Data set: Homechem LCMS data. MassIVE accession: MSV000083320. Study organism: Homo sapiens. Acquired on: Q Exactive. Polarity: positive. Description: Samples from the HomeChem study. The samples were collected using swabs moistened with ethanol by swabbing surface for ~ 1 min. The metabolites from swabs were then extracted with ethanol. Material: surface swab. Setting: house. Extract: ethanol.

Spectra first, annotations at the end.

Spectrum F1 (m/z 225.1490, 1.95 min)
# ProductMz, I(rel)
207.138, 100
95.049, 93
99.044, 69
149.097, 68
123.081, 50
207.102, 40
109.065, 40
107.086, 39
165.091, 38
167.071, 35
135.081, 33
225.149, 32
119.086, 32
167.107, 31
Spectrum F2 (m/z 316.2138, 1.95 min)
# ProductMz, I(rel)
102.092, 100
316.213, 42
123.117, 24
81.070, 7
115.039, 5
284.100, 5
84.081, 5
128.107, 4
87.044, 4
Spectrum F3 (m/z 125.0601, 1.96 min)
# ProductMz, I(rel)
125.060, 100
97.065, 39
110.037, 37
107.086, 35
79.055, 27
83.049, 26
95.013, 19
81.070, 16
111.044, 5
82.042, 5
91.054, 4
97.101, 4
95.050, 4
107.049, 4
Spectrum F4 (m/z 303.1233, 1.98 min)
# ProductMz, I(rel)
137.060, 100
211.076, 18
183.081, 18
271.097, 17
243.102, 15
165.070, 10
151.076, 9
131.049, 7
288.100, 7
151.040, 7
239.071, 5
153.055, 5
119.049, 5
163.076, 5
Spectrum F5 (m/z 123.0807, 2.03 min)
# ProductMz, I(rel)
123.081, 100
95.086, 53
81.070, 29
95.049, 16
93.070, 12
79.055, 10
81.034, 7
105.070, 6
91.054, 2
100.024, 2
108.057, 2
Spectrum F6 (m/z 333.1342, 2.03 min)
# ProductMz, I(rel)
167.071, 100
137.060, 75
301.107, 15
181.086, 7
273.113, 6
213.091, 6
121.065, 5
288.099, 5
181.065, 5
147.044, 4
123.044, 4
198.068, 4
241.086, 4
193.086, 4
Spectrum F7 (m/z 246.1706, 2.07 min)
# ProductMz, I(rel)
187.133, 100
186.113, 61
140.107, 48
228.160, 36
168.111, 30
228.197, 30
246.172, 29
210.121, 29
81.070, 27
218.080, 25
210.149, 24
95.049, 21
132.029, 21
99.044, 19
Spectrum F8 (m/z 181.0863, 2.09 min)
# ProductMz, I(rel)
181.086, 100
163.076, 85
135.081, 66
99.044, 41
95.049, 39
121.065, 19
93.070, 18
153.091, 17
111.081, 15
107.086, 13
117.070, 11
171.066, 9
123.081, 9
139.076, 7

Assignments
F1 (225.1490): C13H21O3+; most likely C13H20O3 as [M+H]+. No structure assigned. Confidence 0.89.
Annotated peaks: 225.149: C13H21O3+ precursor | 207.138: C13H19O2+ | 167.107: C10H15O2+ | 167.071: C9H11O3+ | 165.091: C10H13O2+ | 149.097: C10H13O+ | 135.081: C9H11O+ | 123.081: C8H11O+ | 119.086: C9H11+ | 109.065: C7H9O+ | 107.086: C8H11+ | 99.044: C5H7O2+ | 95.049: C6H7O+
F2 (316.2138): C16H30NO5+; most likely C16H29NO5 as [M+H]+. No structure assigned. Likely class: Fatty Acyls.
Structure candidates for C16H29NO5 [M+H]+, most likely first: COC(=O)CCC(=O)OCCN1C(C)(C)CC(O)CC1(C)C 11% | CC1(C)CC(OC(=O)CCCC(=O)O)CC(C)(C)N1CCO (in silico) 3% | COC(=O)CCC(=O)OC1CC(C)(C)N(CCO)C(C)(C)C1 (in silico) 3% | not listed 83%
Annotated peaks: 316.213: C16H30NO5+ precursor | 128.107: C7H14NO+ | 123.117: C9H15+ | 115.039: C5H7O3+ | 102.092: C5H12NO+ | 84.081: C5H10N+ | 81.070: C6H9+
F3 (125.0601): C7H9O2+; most likely C7H8O2 as [M+H]+. No structure assigned. Likely class: Phenols. Confidence 0.95.
Structure candidates for C7H8O2 [M+H]+, most likely first: Guaiacol, COc1ccccc1O 12% | 3-methoxyphenol, COc1cccc(O)c1 6% | 4-Methoxyphenol, COc1ccc(O)cc1 6% | Methylhydroquinone, Cc1cc(O)ccc1O 5% | not listed 71%
Annotated peaks: 125.060: C7H9O2+ precursor | 111.044: C6H7O2+ | 110.037: C6H6O2+• | 107.049: C7H7O+ | 97.065: C6H9O+ | 95.050: C6H7O+ | 95.013: C5H3O2+ | 83.049: C5H7O+ | 81.070: C6H9+ | 79.055: C6H7+
F4 (303.1233): Composition C17H19O5+; not identified further.
Annotated peaks: 271.097: C16H15O4+ | 243.102: C15H15O3+ | 239.071: C15H11O3+ | 211.076: C14H11O2+ | 183.081: C13H11O+ | 165.070: C13H9+ | 163.076: C10H11O2+ | 153.055: C8H9O3+ | 151.076: C9H11O2+ | 151.040: C8H7O3+ | 137.060: C8H9O2+ | 131.049: C9H7O+ | 119.049: C8H7O+
F5 (123.0807): Composition C8H11O+; not identified further. Confidence 1.00.
Annotated peaks: 123.081: C8H11O+ precursor | 105.070: C8H9+ | 95.086: C7H11+ | 95.049: C6H7O+ | 93.070: C7H9+ | 91.054: C7H7+ | 81.070: C6H9+ | 81.034: C5H5O+ | 79.055: C6H7+
F6 (333.1342): Composition C18H21O6+; not identified further. Confidence 1.00.
Annotated peaks: 301.107: C17H17O5+ | 273.113: C16H17O4+ | 213.091: C14H13O2+ | 181.086: C10H13O3+ | 181.065: C13H9O+ | 167.071: C9H11O3+ | 147.044: C9H7O2+ | 137.060: C8H9O2+ | 123.044: C7H7O2+ | 121.065: C8H9O+
F7 (246.1706): Composition C12H24NO4+; not identified further. Confidence 0.99.
Annotated peaks: 246.172: C12H24NO4+ precursor | 228.160: C12H22NO3+ | 210.149: C12H20NO2+ | 187.133: C10H19O3+ | 186.113: C9H16NO3+ | 140.107: C8H14NO+ | 132.029: C4H6NO4+ | 99.044: C5H7O2+ | 95.049: C6H7O+ | 81.070: C6H9+
F8 (181.0863): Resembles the [M+H-H2O]+ spectrum of 3,4-dihydroxyphenylglycol (OCC(O)c1ccc(O)c(O)c1, m/z 153.0546); the precursor differs by +C2H4. Ion formula C10H13O3+. Treat the relationship as a lead only.
Annotated peaks: 181.086: C10H13O3+ precursor | 163.076: C10H11O2+ | 153.091: C9H13O2+ | 139.076: C8H11O2+ | 135.081: C9H11O+ | 123.081: C8H11O+ | 121.065: C8H9O+ | 111.081: C7H11O+ | 107.086: C8H11+ | 95.049: C6H7O+ | 93.070: C7H9+
